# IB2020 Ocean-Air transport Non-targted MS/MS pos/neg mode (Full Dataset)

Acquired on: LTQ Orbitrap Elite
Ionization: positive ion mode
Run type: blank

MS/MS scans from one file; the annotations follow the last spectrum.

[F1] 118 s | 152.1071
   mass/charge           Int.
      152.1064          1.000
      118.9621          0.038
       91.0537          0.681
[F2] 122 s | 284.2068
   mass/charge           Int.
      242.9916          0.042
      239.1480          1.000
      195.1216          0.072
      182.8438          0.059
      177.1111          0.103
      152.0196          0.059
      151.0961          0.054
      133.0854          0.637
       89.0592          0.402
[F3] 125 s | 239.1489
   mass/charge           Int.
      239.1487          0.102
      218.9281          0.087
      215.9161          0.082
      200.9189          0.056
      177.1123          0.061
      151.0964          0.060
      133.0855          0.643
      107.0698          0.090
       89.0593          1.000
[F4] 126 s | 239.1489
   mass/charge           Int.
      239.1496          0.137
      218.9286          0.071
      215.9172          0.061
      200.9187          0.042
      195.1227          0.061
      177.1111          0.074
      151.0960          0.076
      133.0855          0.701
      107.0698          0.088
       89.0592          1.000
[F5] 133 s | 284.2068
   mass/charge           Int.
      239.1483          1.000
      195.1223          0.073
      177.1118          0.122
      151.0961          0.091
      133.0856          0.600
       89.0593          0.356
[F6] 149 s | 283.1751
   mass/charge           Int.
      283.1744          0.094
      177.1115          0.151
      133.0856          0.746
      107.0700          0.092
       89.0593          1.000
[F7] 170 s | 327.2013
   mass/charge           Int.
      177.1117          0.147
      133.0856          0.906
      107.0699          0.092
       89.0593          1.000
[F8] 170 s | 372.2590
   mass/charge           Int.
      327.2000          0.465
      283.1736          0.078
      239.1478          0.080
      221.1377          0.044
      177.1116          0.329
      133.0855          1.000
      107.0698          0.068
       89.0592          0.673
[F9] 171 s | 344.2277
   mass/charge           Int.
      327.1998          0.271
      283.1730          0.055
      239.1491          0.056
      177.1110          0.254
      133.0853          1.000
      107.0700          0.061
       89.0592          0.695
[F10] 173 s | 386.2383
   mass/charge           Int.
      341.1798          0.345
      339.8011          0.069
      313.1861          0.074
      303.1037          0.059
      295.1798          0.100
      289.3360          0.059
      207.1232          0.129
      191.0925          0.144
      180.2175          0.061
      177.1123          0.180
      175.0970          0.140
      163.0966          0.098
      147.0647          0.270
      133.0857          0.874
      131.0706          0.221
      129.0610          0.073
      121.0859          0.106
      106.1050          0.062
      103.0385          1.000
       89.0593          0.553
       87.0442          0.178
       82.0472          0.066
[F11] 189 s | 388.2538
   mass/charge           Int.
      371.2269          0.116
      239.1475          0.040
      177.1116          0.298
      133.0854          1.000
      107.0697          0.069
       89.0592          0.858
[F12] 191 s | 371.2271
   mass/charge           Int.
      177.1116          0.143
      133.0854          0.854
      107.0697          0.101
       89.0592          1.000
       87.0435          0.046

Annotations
F1 (152.1071): The ion is C9H14NO+.
Peak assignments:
91.0537: C7H7+ (loss of C2H7NO)
152.1064: C9H14NO+ (precursor)
F2 (284.2068): Likely formula C12H26O6 ([M+NH4]+, ion C12H30NO6+).
Structure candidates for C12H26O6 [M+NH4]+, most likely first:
3,6,9,12,15-Pentaoxaheptadecan-1-ol, CCOCCOCCOCCOCCOCCO 51%
none of these 49%
Peak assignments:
89.0592: C4H9O2+
133.0854: C6H13O3+
151.0961: C6H15O4+
195.1216: C8H19O5+ (loss of C4H11NO)
239.1480: C10H23O6+ (loss of C2H7N)
F3 (239.1489): The ion is C10H23O6+. May be an in-source fragment.
Peak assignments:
89.0593: C4H9O2+
107.0698: C4H11O3+
133.0855: C6H13O3+
151.0964: C6H15O4+ (loss of C4H8O2)
177.1123: C8H17O4+ (loss of C2H6O2)
239.1487: C10H23O6+ (precursor)
F4 (239.1489): The ion is C10H23O6+. Class: Organooxygen compounds. May be an in-source fragment.
Peak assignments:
89.0592: C4H9O2+
107.0698: C4H11O3+
133.0855: C6H13O3+
151.0960: C6H15O4+ (loss of C4H8O2)
177.1111: C8H17O4+ (loss of C2H6O2)
195.1227: C8H19O5+ (loss of C2H4O)
239.1496: C10H23O6+ (precursor)
F5 (284.2068): Likely formula C12H26O6 ([M+NH4]+, ion C12H30NO6+).
Structure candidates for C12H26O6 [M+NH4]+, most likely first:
3,6,9,12,15-Pentaoxaheptadecan-1-ol, CCOCCOCCOCCOCCOCCO 52%
none of these 48%
Peak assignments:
89.0593: C4H9O2+
133.0856: C6H13O3+
151.0961: C6H15O4+
195.1223: C8H19O5+ (loss of C4H11NO)
239.1483: C10H23O6+ (loss of C2H7N)
F6 (283.1751): Neutral formula C12H26O7 ([M+H]+); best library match Hexaethylene glycol, SMILES OCCOCCOCCOCCOCCOCCO.
Peak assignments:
89.0593: C4H9O2+
133.0856: C6H13O3+
177.1115: C8H17O4+
283.1744: C12H27O7+ (precursor)
F7 (327.2013): The ion is C14H31O8+.
Peak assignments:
89.0593: C4H9O2+
107.0699: C4H11O3+
133.0856: C6H13O3+
177.1117: C8H17O4+
F8 (372.2590): Likely formula C16H34O8 ([M+NH4]+, ion C16H38NO8+).
Structure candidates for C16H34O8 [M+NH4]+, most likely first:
CCOCCOCCOCCOCCOCCOCCOCCO 20%
none of these 80%
Peak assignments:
89.0592: C4H9O2+
107.0698: C4H11O3+
133.0855: C6H13O3+
177.1116: C8H17O4+
239.1478: C10H23O6+
283.1736: C12H27O7+ (loss of C4H11NO)
327.2000: C14H31O8+ (loss of C2H7N)
F9 (344.2277): [M+NH4]+ of C14H30O8: heptaethylene glycol, OCCOCCOCCOCCOCCOCCOCCO.
Structure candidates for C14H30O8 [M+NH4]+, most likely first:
heptaethylene glycol, OCCOCCOCCOCCOCCOCCOCCO 95%
none of these 5%
Peak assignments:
89.0592: C4H9O2+
107.0700: C4H11O3+
133.0853: C6H13O3+
177.1110: C8H17O4+
239.1491: C10H23O6+
327.1998: C14H31O8+ (loss of NH3)
F10 (386.2383): Likely formula C16H32O9 ([M+NH4]+, ion C16H36NO9+).
Structure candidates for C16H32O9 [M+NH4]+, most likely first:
CCOC(=O)COCCOCCOCCOCCOCCOCCO 14%
none of these 86%
Peak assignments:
87.0442: C4H7O2+
89.0593: C4H9O2+
103.0385: C4H7O3+
121.0859: C5H13O3+
131.0706: C6H11O3+
133.0857: C6H13O3+
147.0647: C6H11O4+
163.0966: C7H15O4+
177.1123: C8H17O4+
191.0925: C11H13NO2+•
341.1798: C14H29O9+ (loss of C2H7N)
F11 (388.2538): [M+NH4]+ of C16H34O9: Octaethylene glycol, OCCOCCOCCOCCOCCOCCOCCOCCO.
Structure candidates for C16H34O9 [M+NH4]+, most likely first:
Octaethylene glycol, OCCOCCOCCOCCOCCOCCOCCOCCO 90%
none of these 10%
Peak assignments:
89.0592: C4H9O2+
107.0697: C4H11O3+
133.0854: C6H13O3+
177.1116: C8H17O4+
239.1475: C10H23O6+
371.2269: C16H35O9+ (loss of NH3)
F12 (371.2271): The ion is C16H35O9+.
Peak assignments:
87.0435: C4H7O2+
89.0592: C4H9O2+
107.0697: C4H11O3+
133.0854: C6H13O3+
177.1116: C8H17O4+
